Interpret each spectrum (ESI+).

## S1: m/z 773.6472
ion 773.647: 100 C44H90N2O6P+ (precursor)
ion 184.073: 29 C5H15NO4P+
ion 610.183: 14
ion 355.070: 7
ion 575.501: 3
ion 313.273: 2 C19H37O3+
ion 337.273: 2 C21H37O3+
ion 285.010: 2
ion 632.570: 2
ion 610.542: 2
Annotation?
Likely formula C44H89N2O6P ([M+H]+, ion C44H90N2O6P+). Likely class: Sphingolipids. Estimated probability 0.92. Retention 7.6 min.

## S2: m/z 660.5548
ion 601.516: 100 C39H69O4+ (C2H5NO lost)
ion 339.289: 98 C21H39O3+
ion 337.273: 57 C21H37O3+
ion 636.554: 37
ion 660.556: 31 C41H74NO5+ (precursor)
ion 619.528: 17 C39H71O5+ (C2H3N lost)
ion 643.530: 14 C41H71O5+ (NH3 lost)
ion 625.517: 10 C41H69O4+ (H2O + NH3 lost)
ion 361.274: 6 C23H37O3+
ion 287.233: 3
Annotation?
The ion is C41H74NO5+. Likely class: Glycerolipids. Estimated probability 1.00. Retention 7.7 min.

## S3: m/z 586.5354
ion 551.503: 100 C35H67O4+ (H2O + NH3 lost)
ion 313.272: 44 C19H37O3+
ion 569.387: 6
ion 569.427: 4
ion 569.516: 4 C35H69O5+ (NH3 lost)
ion 239.233: 3
ion 341.304: 3
ion 369.354: 2
ion 264.268: 2
ion 133.085: 2
What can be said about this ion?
Likely formula C35H68O5 ([M+NH4]+, ion C35H72NO5+). Likely class: Glycerolipids. Estimated probability 0.98. Retention 8.0 min.

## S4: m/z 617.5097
ion 617.509: 100 C37H70NaO5+ (precursor)
ion 577.518: 64
ion 313.272: 21 C19H37O3+
ion 339.289: 19
ion 612.555: 19
ion 595.523: 4
ion 615.558: 2
ion 558.181: 1
ion 558.160: 1
ion 576.568: 1
What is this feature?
Ion formula probably C37H70NaO5+. Retention 8.1 min.

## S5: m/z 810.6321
ion 184.073: 100 C5H15NO4P+
ion 808.590: 98
ion 669.615: 79 C45H81O3+
ion 760.583: 10
ion 361.273: 9 C23H37O3+
ion 760.616: 8 C43H87NO7P+ (C4H2 lost)
ion 619.599: 8 C41H79O3+
ion 448.354: 6 C24H51NO4P+
ion 749.505: 5
ion 625.520: 5
What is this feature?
The ion is C47H89NO7P+. Likely class: Glycerophospholipids. Estimated probability 0.94. Retention 8.4 min.

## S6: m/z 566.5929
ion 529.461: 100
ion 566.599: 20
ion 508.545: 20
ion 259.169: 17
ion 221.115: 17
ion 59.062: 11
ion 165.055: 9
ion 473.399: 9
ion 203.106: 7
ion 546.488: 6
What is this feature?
No confident match or formula. Retention 8.5 min.

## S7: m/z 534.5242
ion 534.521: 100 C35H68NO2+ (precursor)
ion 492.404: 26
ion 516.511: 24 C35H66NO+ (H2O lost)
ion 391.285: 23
ion 517.416: 18
ion 264.269: 18 C18H34N+
ion 149.022: 17
ion 363.172: 10
ion 492.510: 9 C33H66NO+ (C2H2O lost)
ion 457.131: 8
What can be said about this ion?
Cer 18:1;O2/17:0, C35H69NO3, [M+H-H2O]+; ceramide by its class-specific fragments. Retention 8.6 min.

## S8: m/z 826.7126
ion 808.700: 100 C49H94NO7+ (H2O lost)
ion 646.646: 48 C43H84NO2+
ion 264.268: 20 C18H34N+
ion 628.634: 14 C43H82NO+
ion 184.072: 11 C9H12O4+•
ion 391.285: 8 C24H39O4+
ion 799.671: 7
ion 665.485: 7
ion 799.235: 7
ion 250.252: 7 C17H32N+
Identity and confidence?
Likely formula C49H95NO8 ([M+H]+, ion C49H96NO8+). Estimated probability 0.95. Retention 8.7 min.

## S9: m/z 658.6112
ion 658.610: 100 C41H81NNaO3+ (precursor)
ion 618.616: 19
ion 264.268: 12 C18H34N+
ion 636.628: 2
ion 600.609: 2
ion 282.277: 1 C18H36NO+
ion 252.266: 1
ion 656.498: 1
ion 588.607: 1
ion 250.251: 1
Annotation?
Likely formula C41H81NO3 ([M+Na]+, ion C41H81NNaO3+). Estimated probability 0.97. Retention 8.8 min.

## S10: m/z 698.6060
ion 369.350: 100 C27H45+
ion 698.604: 32 C45H80NO4+ (precursor)
ion 370.354: 20
ion 371.358: 14
ion 663.566: 6 C45H75O3+ (H2O + NH3 lost)
ion 681.571: 5
ion 645.565: 4
ion 161.131: 4
ion 295.222: 3
ion 367.336: 3
Which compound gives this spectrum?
Likely formula C45H76O4 ([M+NH4]+, ion C45H80NO4+). Likely class: Steroids and steroid derivatives. Estimated probability 0.93. Retention 8.8 min.

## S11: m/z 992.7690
ion 992.766: 100 C65H102NO6+ (precursor)
ion 947.707: 16 C63H95O6+ (C2H7N lost)
ion 671.502: 14 C45H67O4+
ion 647.502: 9 C43H67O4+
ion 975.738: 3 C65H99O6+ (NH3 lost)
ion 361.272: 1 C23H37O3+
ion 897.691: 1 C59H93O6+ (C6H9N lost)
ion 385.273: 1 C25H37O3+
ion 203.178: 1 C15H23+
ion 269.225: 1 C20H29+
Best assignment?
Lipid: TG 62:14 (C65H98O6, [M+NH4]+). Only the total of carbons and double bonds is known. Retention 9.9 min.

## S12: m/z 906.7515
ion 906.752: 100 C58H100NO6+ (precursor)
ion 561.487: 15 C36H65O4+
ion 684.627: 11 C45H82NO3+
ion 369.350: 10 C27H45+
ion 585.486: 8 C38H65O4+
ion 888.813: 6
ion 647.505: 4 C43H67O4+
ion 889.723: 4 C58H97O6+ (NH3 lost)
ion 609.486: 4 C40H65O4+
ion 649.590: 2 C45H77O2+
Best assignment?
The ion is C58H100NO6+. Likely class: Glycerolipids. Estimated probability 0.97. Retention 10.0 min.

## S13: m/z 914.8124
ion 603.534: 100 C39H71O4+
ion 601.518: 17 C39H69O4+
ion 573.486: 17 C37H65O4+
ion 897.751: 14
ion 599.501: 12 C39H67O4+
ion 615.496: 5 C39H67O5+
ion 853.727: 3
ion 88.112: 3
ion 575.500: 2
ion 870.751: 2
Identity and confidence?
Likely formula C58H104O6 ([M+NH4]+, ion C58H108NO6+). Likely class: Glycerolipids. Estimated probability 0.96. Retention 10.1 min.

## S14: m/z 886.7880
ion 886.785: 100 C56H104NO6+ (precursor)
ion 589.518: 24 C38H69O4+
ion 587.503: 15 C38H67O4+
ion 599.502: 14 C39H67O4+
ion 601.518: 13 C39H69O4+
ion 872.768: 10 C55H102NO6+ (CH2 lost)
ion 551.502: 10 C35H67O4+
ion 869.756: 7 C56H101O6+ (NH3 lost)
ion 575.502: 3 C37H67O4+
ion 868.846: 2
Which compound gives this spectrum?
The ion is C56H104NO6+. Likely class: Glycerolipids. Estimated probability 1.00. Retention 10.4 min.

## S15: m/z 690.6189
ion 369.350: 100 C27H45+
ion 370.161: 23
ion 370.753: 19
ion 370.898: 16
ion 690.612: 15 C47H80NO2+ (precursor)
ion 243.210: 13 C18H27+
ion 371.056: 13
ion 161.132: 13 C12H17+
ion 147.116: 11 C11H15+
ion 287.273: 10 C21H35+
Which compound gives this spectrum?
The ion is C47H80NO2+. Likely class: Steroids and steroid derivatives. Estimated probability 0.99. Retention 10.6 min.

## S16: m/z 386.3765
ion 369.351: 100 C27H45+ (NH3 lost)
ion 147.116: 20 C11H15+
ion 161.132: 15 C12H17+
ion 175.148: 7 C13H19+
ion 135.117: 7 C10H15+
ion 215.180: 6 C16H23+
ion 149.132: 5 C11H17+
ion 133.101: 5 C10H13+
ion 243.210: 5 C18H27+
ion 259.242: 4 C19H31+
Annotation?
The ion is C27H48N+. Likely class: Steroids and steroid derivatives. Estimated probability 1.00. Retention 10.6 min.

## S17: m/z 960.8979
ion 603.532: 100 C39H71O4+
ion 960.891: 99 C61H118NO6+ (precursor)
ion 605.543: 34
ion 601.516: 31
ion 102.128: 20
ion 629.548: 8
ion 575.501: 6 C37H67O4+
ion 265.251: 4 C18H33O+
ion 577.516: 4
ion 885.784: 3
Annotation?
Ion formula probably C61H118NO6+. Retention 10.7 min.

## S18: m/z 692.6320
ion 692.634: 100 C47H82NO2+ (precursor)
ion 369.353: 77 C27H45+
ion 305.248: 67 C20H33O2+
ion 675.608: 66 C47H79O2+ (NH3 lost)
ion 371.367: 62 C27H47+
ion 370.355: 18
ion 287.238: 8 C20H31O+
ion 245.227: 7 C18H29+
ion 149.132: 6 C11H17+
ion 135.116: 6 C10H15+
Annotation?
Fragments are those of a cholesteryl ester. Mass fits CE 20:3, C47H78O2, as [M+NH4]+. Double-bond position and branching are not determined. Retention 10.8 min.

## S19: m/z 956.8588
ion 956.862: 100 C61H114NO6+ (precursor)
ion 629.550: 30 C41H73O4+
ion 954.847: 13
ion 659.595: 12 C43H79O4+
ion 657.580: 6 C43H77O4+
ion 939.834: 5 C61H111O6+ (NH3 lost)
ion 633.579: 4 C41H77O4+
ion 631.564: 3 C41H75O4+
ion 601.517: 3 C39H69O4+
ion 635.587: 2
Identity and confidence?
The ion is C61H114NO6+. Likely class: Glycerolipids. Estimated probability 0.95. Retention 10.9 min.

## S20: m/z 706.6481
ion 369.351: 100 C27H45+
ion 383.366: 49 C28H47+
ion 706.647: 15 C48H84NO2+ (precursor)
ion 147.116: 5 C11H15+
ion 161.132: 5 C12H17+
ion 243.209: 5 C18H27+
ion 287.273: 4
ion 175.148: 3
ion 215.178: 3
ion 233.224: 3
Which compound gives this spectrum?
cholesteryl ester; CE 21:3; C48H80O2; [M+NH4]+. Retention 11.0 min.

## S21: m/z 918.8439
ion 918.847: 100 C58H112NO6+ (precursor)
ion 619.564: 20 C40H75O4+
ion 894.843: 19
ion 603.533: 9 C39H71O4+
ion 621.581: 7 C40H77O4+
ion 613.892: 6
ion 617.548: 6 C40H73O4+
ion 645.582: 5 C42H77O4+
ion 605.550: 5 C39H73O4+
ion 591.536: 4 C38H71O4+
Best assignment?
The ion is C58H112NO6+. Likely class: Glycerolipids. Estimated probability 1.00. Retention 11.0 min.

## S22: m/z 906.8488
ion 906.844: 100 C57H112NO6+ (precursor)
ion 605.549: 38 C39H73O4+
ion 607.565: 20 C39H75O4+
ion 633.580: 12 C41H77O4+
ion 492.405: 11 C30H54NO4+
ion 577.521: 9 C37H69O4+
ion 579.539: 4
ion 635.598: 2 C41H79O4+
ion 475.297: 2
ion 478.383: 1
Annotation?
The ion is C57H112NO6+. Likely class: Glycerolipids. Estimated probability 1.00. Retention 11.2 min.

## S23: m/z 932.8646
ion 932.862: 100 C59H114NO6+ (precursor)
ion 633.580: 14 C41H77O4+
ion 603.533: 12 C39H71O4+
ion 631.565: 12 C41H75O4+
ion 635.596: 11 C41H79O4+
ion 605.549: 7 C39H73O4+
ion 659.596: 7 C43H79O4+
ion 914.851: 7 C59H112NO5+ (H2O lost)
ion 617.586: 6 C41H77O3+
ion 575.502: 6 C37H67O4+
Which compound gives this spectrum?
The ion is C59H114NO6+. Likely class: Glycerolipids. Estimated probability 1.00. Retention 11.2 min.

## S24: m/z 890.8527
ion 593.586: 100 C39H77O3+
ion 890.852: 74 C57H112NO5+ (precursor)
ion 591.571: 39 C39H75O3+
ion 617.587: 34 C41H77O3+
ion 589.555: 20 C39H73O3+
ion 873.826: 12 C57H109O5+ (NH3 lost)
ion 603.534: 11
ion 575.502: 10
ion 869.791: 9
ion 619.603: 3
What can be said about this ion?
The ion is C57H112NO5+. Likely class: Glycerolipids. Estimated probability 0.99. Retention 11.3 min.

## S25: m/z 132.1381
ion 132.138: 100 C7H18NO+ (precursor)
ion 86.097: 80 C5H12N+ (C2H6O lost)
ion 58.067: 13
ion 115.088: 7
ion 72.081: 6 C4H10N+ (C3H8O lost)
ion 114.127: 5 C7H16N+ (H2O lost)
ion 100.113: 4 C6H14N+ (CH4O lost)
ion 90.092: 4 C4H12NO+ (C3H6 lost)
ion 121.966: 3
ion 115.134: 2
What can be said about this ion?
Likely formula C7H17NO ([M+H]+, ion C7H18NO+). Likely class: Organonitrogen compounds. Estimated probability 0.92. Retention 11.8 min.

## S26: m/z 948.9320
ion 948.930: 100 C61H122NO5+ (precursor)
ion 621.616: 62 C41H81O3+
ion 647.631: 55 C43H83O3+
ion 649.647: 53 C43H85O3+
ion 675.664: 35 C45H87O3+
ion 619.600: 23 C41H79O3+
ion 931.904: 18 C61H119O5+ (NH3 lost)
ion 579.532: 14 C37H71O4+
ion 633.580: 13
ion 866.813: 9
Identity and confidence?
Ion formula probably C61H122NO5+. Retention 12.2 min.

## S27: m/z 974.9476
ion 974.946: 100 C63H124NO5+ (precursor)
ion 647.631: 83 C43H83O3+
ion 675.664: 58 C45H87O3+
ion 673.647: 17 C45H85O3+
ion 677.680: 15 C45H89O3+
ion 957.919: 15 C63H121O5+ (NH3 lost)
ion 701.680: 8 C47H89O3+
ion 659.596: 8
ion 619.600: 7 C41H79O3+
ion 645.616: 5 C43H81O3+
Identity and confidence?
Ion formula probably C63H124NO5+. Retention 12.2 min.

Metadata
Species: Mus musculus
This injection: material: plasma; treatment: maternal Mediterranean diet plus BPA; time: 10 months
Title: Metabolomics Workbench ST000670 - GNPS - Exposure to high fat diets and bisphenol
